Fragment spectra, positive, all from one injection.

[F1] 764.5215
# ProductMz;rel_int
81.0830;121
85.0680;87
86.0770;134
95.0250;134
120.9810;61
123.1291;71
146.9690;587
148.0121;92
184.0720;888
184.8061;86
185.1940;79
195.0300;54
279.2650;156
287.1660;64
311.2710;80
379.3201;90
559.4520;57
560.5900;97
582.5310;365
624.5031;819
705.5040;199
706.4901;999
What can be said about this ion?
Tentative composition C43H75NO8P+. Class: Glycerophospholipids. Estimated probability 0.74. Retention time: 26.0 min.
Peaks: m/z 184.0720 C5H15NO4P+; m/z 379.3201 C24H43O3+; m/z 706.4901 C41H71O7P+•

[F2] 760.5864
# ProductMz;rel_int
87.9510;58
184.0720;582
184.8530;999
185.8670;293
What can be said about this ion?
Level 3: PC 34:1 | C42H82NO8P | [M+H]+. Retention time: 26.3 min.
Peaks: m/z 184.0720 C5H15NO4P+

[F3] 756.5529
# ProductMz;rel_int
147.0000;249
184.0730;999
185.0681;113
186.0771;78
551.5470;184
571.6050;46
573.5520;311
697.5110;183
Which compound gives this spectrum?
Fragments are those of a phosphatidylcholine. Mass fits PC 34:3, C42H78NO8P, as [M+H]+. Retention time: 26.3 min.
Peaks: m/z 184.0730 C5H15NO4P+; m/z 185.0681 C8H11NO4+•

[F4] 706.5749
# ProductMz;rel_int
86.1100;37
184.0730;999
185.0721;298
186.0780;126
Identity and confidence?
[M+H]+ of PC O-31:0, C39H80NO7P (rule-based lipid annotation). Retention time: 26.5 min.
Peaks: m/z 184.0730 C5H15NO4P+

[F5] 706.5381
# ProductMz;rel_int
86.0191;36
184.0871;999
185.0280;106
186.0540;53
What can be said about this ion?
Ion formula C38H77NO8P+; adduct and structure open. Class: Glycerophospholipids. Estimated probability 0.91. Retention time: 27.8 min.
Peaks: m/z 184.0871 C13H12O+•; m/z 186.0540 C11H8NO2+

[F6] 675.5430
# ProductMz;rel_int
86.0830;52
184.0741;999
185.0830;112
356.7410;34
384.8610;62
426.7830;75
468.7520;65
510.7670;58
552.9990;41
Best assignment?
[M+H]+ of SM 32:1;O2, C37H75N2O6P (rule-based lipid annotation). Retention time: 27.8 min.

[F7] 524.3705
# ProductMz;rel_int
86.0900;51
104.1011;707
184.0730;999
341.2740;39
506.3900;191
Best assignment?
Ion formula C26H55NO7P+; adduct and structure open. Class: Glycerophospholipids. Estimated probability 1.00. Retention time: 28.5 min.
Peaks: m/z 184.0730 C5H15NO4P+

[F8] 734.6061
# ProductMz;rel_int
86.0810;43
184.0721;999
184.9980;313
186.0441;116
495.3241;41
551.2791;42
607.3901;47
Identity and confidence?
Level 3: PC O-33:0 | C41H84NO7P | [M+H]+. Sum composition; the individual chains are not resolved. Retention time: 28.6 min.
Peaks: m/z 184.0721 C5H15NO4P+; m/z 186.0441 C8H11O3P+•

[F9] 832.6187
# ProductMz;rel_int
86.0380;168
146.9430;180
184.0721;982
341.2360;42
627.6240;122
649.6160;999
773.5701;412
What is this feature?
The ion is best explained as C49H87NO7P+. Retention time: 28.8 min.
Peaks: m/z 184.0721 C5H15NO4P+; m/z 649.6160 C45H79NO+•; m/z 773.5701 C46H80NO6P+•

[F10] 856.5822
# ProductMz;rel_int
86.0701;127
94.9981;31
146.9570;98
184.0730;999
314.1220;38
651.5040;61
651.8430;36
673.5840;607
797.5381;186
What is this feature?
Ion formula C48H84NNaO8P+; adduct and structure open. Class: Glycerophospholipids. This ion alone may not settle the call. Estimated probability 0.94. Retention time: 28.8 min.

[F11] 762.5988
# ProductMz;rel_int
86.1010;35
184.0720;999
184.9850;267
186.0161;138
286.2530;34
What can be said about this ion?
Lipid: PC 34:0 (C42H84NO8P, [M+H]+). Retention time: 30.2 min.
Peaks: m/z 184.0720 C5H15NO4P+; m/z 186.0161 C3H9NO6P+

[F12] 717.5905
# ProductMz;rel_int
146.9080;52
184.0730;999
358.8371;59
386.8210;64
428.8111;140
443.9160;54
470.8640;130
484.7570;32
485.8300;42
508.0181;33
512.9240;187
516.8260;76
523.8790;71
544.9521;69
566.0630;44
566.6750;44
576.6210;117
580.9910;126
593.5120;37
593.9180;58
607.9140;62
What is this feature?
[M+H]+ of SM 35:1;O2, C40H81N2O6P (rule-based lipid annotation). Sum composition; the individual chains are not resolved. Retention time: 30.3 min.
Peaks: m/z 184.0730 C5H15NO4P+

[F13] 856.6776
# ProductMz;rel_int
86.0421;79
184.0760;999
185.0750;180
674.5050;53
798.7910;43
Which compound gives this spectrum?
Tentative composition C49H95NO8P+. Retention time: 30.7 min.
Peaks: m/z 184.0760 C12H10NO+

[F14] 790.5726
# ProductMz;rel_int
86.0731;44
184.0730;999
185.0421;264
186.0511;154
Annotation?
ether phosphatidylcholine; PC O-38:7; C46H80NO7P; [M+H]+. Only the total of carbons and double bonds is known. Retention time: 30.9 min.
Peaks: m/z 184.0730 C5H15NO4P+

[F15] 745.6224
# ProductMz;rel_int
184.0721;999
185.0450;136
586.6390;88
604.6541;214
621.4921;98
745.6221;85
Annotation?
Lipid: SM 37:1;O2 (C42H85N2O6P, [M+H]+). Retention time: 31.0 min.
Peaks: m/z 184.0721 C5H15NO4P+; m/z 745.6221 precursor

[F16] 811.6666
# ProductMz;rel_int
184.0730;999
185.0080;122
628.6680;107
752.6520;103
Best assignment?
Level 3: SM 42:3;O2 | C47H91N2O6P | [M+H]+. Retention time: 31.6 min.
Peaks: m/z 184.0730 C5H15NO4P+

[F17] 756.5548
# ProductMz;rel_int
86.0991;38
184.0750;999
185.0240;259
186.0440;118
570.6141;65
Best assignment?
Lipid PC 34:3 (C42H78NO8P, [M+H]+); chains and positions are not fixed. Estimated probability 0.92. Retention time: 31.9 min.
Peaks: m/z 184.0750 C12H10NO+; m/z 185.0240 C7H8NO3P+•; m/z 186.0440 C8H11O3P+•

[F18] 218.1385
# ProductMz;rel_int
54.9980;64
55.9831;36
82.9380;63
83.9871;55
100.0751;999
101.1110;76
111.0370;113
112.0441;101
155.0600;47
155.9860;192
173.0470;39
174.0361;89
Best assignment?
Ion formula C10H20NO4+; adduct and structure open. Estimated probability 0.91. Retention time: 32.1 min.
Peaks: m/z 100.0751 C5H10NO+

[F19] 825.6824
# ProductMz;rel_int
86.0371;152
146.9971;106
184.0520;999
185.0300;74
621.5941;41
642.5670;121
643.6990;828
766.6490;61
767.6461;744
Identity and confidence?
Lipid SM 41:0;O2 (C46H95N2O6P, [M+Na]+); chains and positions are not fixed. This ion alone may not settle the call. Estimated probability 0.91. Retention time: 32.5 min.
Peaks: m/z 621.5941 C44H77O+

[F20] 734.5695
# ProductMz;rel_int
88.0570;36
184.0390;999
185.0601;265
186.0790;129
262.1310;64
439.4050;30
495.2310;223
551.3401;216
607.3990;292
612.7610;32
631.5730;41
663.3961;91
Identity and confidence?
Ion formula C40H81NO8P+; adduct and structure open. Class: Glycerophospholipids. Estimated probability 0.97. Retention time: 33.2 min.
Peaks: m/z 184.0390 C11H6NO2+; m/z 185.0601 C12H9O2+

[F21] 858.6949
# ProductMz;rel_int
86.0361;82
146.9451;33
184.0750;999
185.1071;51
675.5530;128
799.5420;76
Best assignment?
Likely formula C49H96NO8P ([M+H]+, ion C49H97NO8P+). Class: Glycerophospholipids. Estimated probability 1.00. Retention time: 33.5 min.
Peaks: m/z 184.0750 C12H10NO+

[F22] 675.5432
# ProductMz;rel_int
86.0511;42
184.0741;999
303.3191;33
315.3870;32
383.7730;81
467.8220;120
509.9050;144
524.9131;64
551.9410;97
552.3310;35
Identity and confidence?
SM 32:1;O2, C37H75N2O6P, [M+H]+; sphingomyelin by its class-specific fragments. Retention time: 33.8 min.

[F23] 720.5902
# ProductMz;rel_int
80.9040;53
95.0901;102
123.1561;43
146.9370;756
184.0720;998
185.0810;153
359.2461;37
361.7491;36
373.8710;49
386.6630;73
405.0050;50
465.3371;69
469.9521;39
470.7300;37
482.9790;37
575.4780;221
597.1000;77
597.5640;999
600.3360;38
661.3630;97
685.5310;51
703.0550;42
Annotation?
[M+H]+ of PC O-32:0, C40H82NO7P (rule-based lipid annotation). Retention time: 34.0 min.
Peaks: m/z 184.0720 C5H15NO4P+; m/z 185.0810 C9H13O4+; m/z 575.4780 C33H68O5P+

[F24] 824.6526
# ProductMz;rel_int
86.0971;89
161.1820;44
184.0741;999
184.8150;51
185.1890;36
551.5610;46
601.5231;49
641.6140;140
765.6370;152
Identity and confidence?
ether phosphatidylcholine; PC O-40:4; C48H90NO7P; [M+H]+. Retention time: 35.6 min.
Peaks: m/z 86.0971 C5H12N+; m/z 765.6370 C46H88NO5P+•

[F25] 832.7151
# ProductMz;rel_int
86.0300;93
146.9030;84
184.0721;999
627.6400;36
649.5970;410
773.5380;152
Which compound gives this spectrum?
ether phosphatidylcholine; PC O-40:0; C48H98NO7P; [M+H]+. Retention time: 35.7 min.
Peaks: m/z 184.0721 C5H15NO4P+

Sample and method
Species: Homo sapiens
Acquired on: Orbitrap Eclipse
Study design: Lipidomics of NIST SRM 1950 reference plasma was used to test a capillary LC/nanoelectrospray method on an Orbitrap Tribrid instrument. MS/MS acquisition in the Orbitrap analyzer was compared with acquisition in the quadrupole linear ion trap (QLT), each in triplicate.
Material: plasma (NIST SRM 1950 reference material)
Method: MS/MS in quadrupole linear ion trap
Data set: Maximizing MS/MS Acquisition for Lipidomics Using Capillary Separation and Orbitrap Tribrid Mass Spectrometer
Tags: lipidomics, nanoLC, tribrid instrument
Repository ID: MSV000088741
